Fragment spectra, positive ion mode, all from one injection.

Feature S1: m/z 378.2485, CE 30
141.0909  48 [C8H13O2+]
111.0799  44 [C7H11O+]
101.0593  69 [C5H9O2+]
99.0439  59 [C5H7O2+]
97.0646  100 [C6H9O+]
87.0137  46
57.0336  65 [C3H5O+]
Interpretation: Ion formula C18H36NO7+; adduct and structure open. Eluted at 6.2 min.

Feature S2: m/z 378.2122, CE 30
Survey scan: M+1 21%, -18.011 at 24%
378.2073  13 [C17H32NO8+ (precursor)]
142.0987  22
141.0910  24 [C8H13O2+]
131.0703  28 [C6H11O3+]
123.0803  45 [C8H11O+]
115.0752  44 [C6H11O2+]
113.0596  55 [C6H9O2+]
111.0801  27 [C7H11O+]
109.0649  13 [C7H9O+]
101.0596  47 [C5H9O2+]
99.0802  14 [C6H11O+]
99.0439  100 [C5H7O2+]
97.0647  100 [C6H9O+]
95.0853  21 [C7H11+]
95.0491  12 [C6H7O+]
88.1119  45
87.0437  17 [C4H7O2+]
85.0647  29 [C5H9O+]
83.0492  14 [C5H7O+]
74.0964  50
73.0647  18 [C4H9O+]
71.0491  36 [C4H7O+]
69.0697  14 [C5H9+]
60.0807  17
59.0603  24
59.0491  29 [C3H7O+]
57.0335  49 [C3H5O+]
55.0542  27 [C4H7+]
Interpretation: Ion formula C17H32NO8+; adduct and structure open. Eluted at 6.0 min.

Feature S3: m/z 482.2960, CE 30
283.1733  37
177.1128  29 [C8H17O4+]
133.0855  52 [C6H13O3+]
97.0174  23
89.0597  100 [C4H9O2+]
Interpretation: Ion formula C22H44NO10+; adduct and structure open. Eluted at 6.0 min.

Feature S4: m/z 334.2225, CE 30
259.9388  33
113.0598  73 [C6H9O2+]
111.0801  45 [C7H11O+]
101.0595  56 [C5H9O2+]
99.0436  58 [C5H7O2+]
97.0649  100 [C6H9O+]
95.0853  37 [C7H11+]
68.9224  35
Interpretation: Ion formula C16H32NO6+; adduct and structure open. Eluted at 6.0 min.

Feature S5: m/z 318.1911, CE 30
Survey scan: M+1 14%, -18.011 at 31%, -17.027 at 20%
157.0864  54 [C8H13O3+]
115.0751  47 [C6H11O2+]
113.0593  50 [C6H9O2+]
101.0596  44 [C5H9O2+]
99.0439  100 [C5H7O2+]
97.0645  83 [C6H9O+]
Interpretation: C15H28NO6+; most likely C15H24O6 as [M+NH4]+. No structure assigned. Eluted at 6.1 min.

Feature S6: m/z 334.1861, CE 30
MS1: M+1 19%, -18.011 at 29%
296.8617  21
131.0701  32 [C6H11O3+]
115.0746  27 [C6H11O2+]
113.0596  52 [C6H9O2+]
111.0803  27 [C7H11O+]
101.0593  36 [C5H9O2+]
99.0440  37 [C5H7O2+]
97.0649  100 [C6H9O+]
95.0852  34 [C7H11+]
Interpretation: Ion formula C15H28NO7+; adduct and structure open. Eluted at 6.0 min.

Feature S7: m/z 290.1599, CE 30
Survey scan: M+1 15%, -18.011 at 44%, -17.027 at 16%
227.1285  21
169.0860  100 [C9H13O3+]
139.1118  31 [C9H15O+]
127.0752  26 [C7H11O2+]
111.0434  24 [C6H7O2+]
Interpretation: Ion formula C13H24NO6+; adduct and structure open. Eluted at 6.1 min.

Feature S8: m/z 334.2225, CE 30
274.9971  35
272.1863  33
253.2568  33
237.8948  35
131.0699  51 [C6H11O3+]
123.0800  44 [C8H11O+]
115.0755  55 [C6H11O2+]
113.0596  74 [C6H9O2+]
109.0644  41 [C7H9O+]
101.0595  65 [C5H9O2+]
99.0437  46 [C5H7O2+]
97.0647  100 [C6H9O+]
88.1118  42
56.9491  33
Interpretation: Ion formula C16H32NO6+; adduct and structure open. Eluted at 6.1 min.

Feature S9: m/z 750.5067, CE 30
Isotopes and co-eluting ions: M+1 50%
184.0732  100 [C5H15NO4P+]
Interpretation: PC 34:6, C42H72NO8P, [M+H]+; phosphatidylcholine by its class-specific fragments. Eluted at 6.1 min.

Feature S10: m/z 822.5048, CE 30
639.4364  17
184.0732  100
146.9816  11 [C2H5NaO4P+]
86.0962  8 [C5H12N+]
Interpretation: Ion formula C46H74NNaO8P+; adduct and structure open. Eluted at 6.2 min.

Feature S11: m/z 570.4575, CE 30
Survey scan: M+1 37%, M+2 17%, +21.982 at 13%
371.2269  41 [C16H35O9+]
177.1128  28 [C8H17O4+]
133.0862  100 [C6H13O3+]
102.1274  24
89.0598  81 [C4H9O2+]
88.1117  40
84.8816  20
Interpretation: Ion formula C29H64NO9+; adduct and structure open. Eluted at 6.1 min.

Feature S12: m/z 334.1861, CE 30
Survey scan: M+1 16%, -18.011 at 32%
169.0857  25 [C9H13O3+]
149.0593  18 [C9H9O2+]
141.0907  9 [C8H13O2+]
139.0753  9 [C8H11O2+]
137.0960  13 [C9H13O+]
131.0702  39 [C6H11O3+]
125.0595  11 [C7H9O2+]
123.0802  27 [C8H11O+]
121.0649  9 [C8H9O+]
115.0752  39 [C6H11O2+]
113.0596  79 [C6H9O2+]
111.0803  31 [C7H11O+]
111.0439  14 [C6H7O2+]
109.1007  10 [C8H13+]
109.0646  28 [C7H9O+]
101.0595  62 [C5H9O2+]
99.0801  9 [C6H11O+]
99.0440  32 [C5H7O2+]
97.0647  100 [C6H9O+]
95.0854  27 [C7H11+]
93.0698  11 [C7H9+]
85.0646  8 [C5H9O+]
74.0963  12
73.0647  9 [C4H9O+]
69.0698  20 [C5H9+]
59.0491  20 [C3H7O+]
57.0334  14 [C3H5O+]
55.0542  12 [C4H7+]
Interpretation: Ion formula C15H28NO7+; adduct and structure open. Eluted at 6.1 min.

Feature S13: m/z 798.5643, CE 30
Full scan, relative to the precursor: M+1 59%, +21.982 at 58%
184.0733  100 [C5H15NO4P+]
Interpretation: [M+H]+ of PC 36:4;O, C44H80NO9P. Eluted at 6.0 min.

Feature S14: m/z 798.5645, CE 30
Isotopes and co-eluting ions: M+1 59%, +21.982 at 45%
184.0733  100 [C5H15NO4P+]
Interpretation: [M+H]+ of PC 36:4;O, C44H80NO9P. Eluted at 6.1 min.

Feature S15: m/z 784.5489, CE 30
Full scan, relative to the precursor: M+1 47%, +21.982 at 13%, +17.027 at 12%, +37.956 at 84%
784.5509  4 [C43H79NO9P+ (precursor)]
184.0732  100 [C5H15NO4P+]
Interpretation: Ion formula probably C43H79NO9P+. Eluted at 6.1 min.

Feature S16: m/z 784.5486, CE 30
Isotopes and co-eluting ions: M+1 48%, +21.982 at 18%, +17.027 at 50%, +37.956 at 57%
784.5510  5 [C43H79NO9P+ (precursor)]
184.0732  100 [C5H15NO4P+]
Interpretation: Ion formula probably C43H79NO9P+. Eluted at 6.0 min.

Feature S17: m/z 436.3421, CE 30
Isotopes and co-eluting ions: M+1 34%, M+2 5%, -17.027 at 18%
167.0337  22 [C8H7O4+]
149.0231  100 [C8H5O3+]
123.0805  6 [C8H11O+]
115.0752  4 [C6H11O2+]
113.0594  5 [C6H9O2+]
101.0595  4 [C5H9O2+]
99.0439  9 [C5H7O2+]
97.0645  8 [C6H9O+]
88.1119  7
74.0964  11
71.0854  17 [C5H11+]
59.0603  8
57.0698  10 [C4H9+]
Interpretation: C26H46NO4+; most likely C26H42O4 as [M+NH4]+. No structure assigned. Likely class: Benzene and substituted derivatives. Eluted at 6.1 min.

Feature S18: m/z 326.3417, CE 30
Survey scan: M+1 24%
326.3415  100 [C21H44NO+ (precursor)]
284.2946  19 [C18H38NO+ (loss of C3H6)]
197.0783  1
137.0579  1
123.0802  1
123.0415  1
121.0623  1
88.1119  5 [C5H14N+]
Interpretation: Ion formula C21H44NO+; adduct and structure open. Eluted at 6.2 min.
Candidates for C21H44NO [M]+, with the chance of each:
- hexadecanoyl-dimethyl-propylazanium, CCCCCCCCCCCCCCCC(=O)[N+](C)(C)CCC 0.30
- none of these 0.70

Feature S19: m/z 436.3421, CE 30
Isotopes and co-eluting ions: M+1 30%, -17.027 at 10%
188.7788  10
167.0335  15 [C8H7O4+]
149.0236  100 [C8H5O3+]
99.0438  9 [C5H7O2+]
74.0965  12
71.0852  13 [C5H11+]
67.0991  9
57.0700  9 [C4H9+]
Interpretation: C26H46NO4+; most likely C26H42O4 as [M+NH4]+. No structure assigned. Eluted at 6.0 min.

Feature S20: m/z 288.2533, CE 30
288.2524  20 [C16H34NO3+ (precursor)]
227.2011  27 [C14H27O2+ (loss of C2H7NO)]
113.0605  19 [C6H9O2+]
106.0863  100 [C4H12NO2+]
88.1116  18 [C5H14N+]
88.0756  40 [C4H10NO+]
78.9084  14
56.9996  15
Interpretation: [M+H]+ of C16H33NO3: Lauryl diethanolamide, CCCCCCCCCCCC(=O)N(CCO)CCO, or an isomer much like it. Likely class: Fatty Acyls. Eluted at 6.0 min.
Candidates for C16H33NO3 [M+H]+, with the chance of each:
- Lauryl diethanolamide, CCCCCCCCCCCC(=O)N(CCO)CCO 0.15
- none of these 0.85

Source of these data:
Source: Caenorhabditis elegans
MS platform: Thermo Orbitrap ID-X Tribrid
Medium: NGM plates with OP50, 51 mM NaCl
Material: whole worms (day 1 adults)
Time: day 1 adult
Method: positive mode lipidomics, C18
Genotype: osm-8(dr170) mutant
Sample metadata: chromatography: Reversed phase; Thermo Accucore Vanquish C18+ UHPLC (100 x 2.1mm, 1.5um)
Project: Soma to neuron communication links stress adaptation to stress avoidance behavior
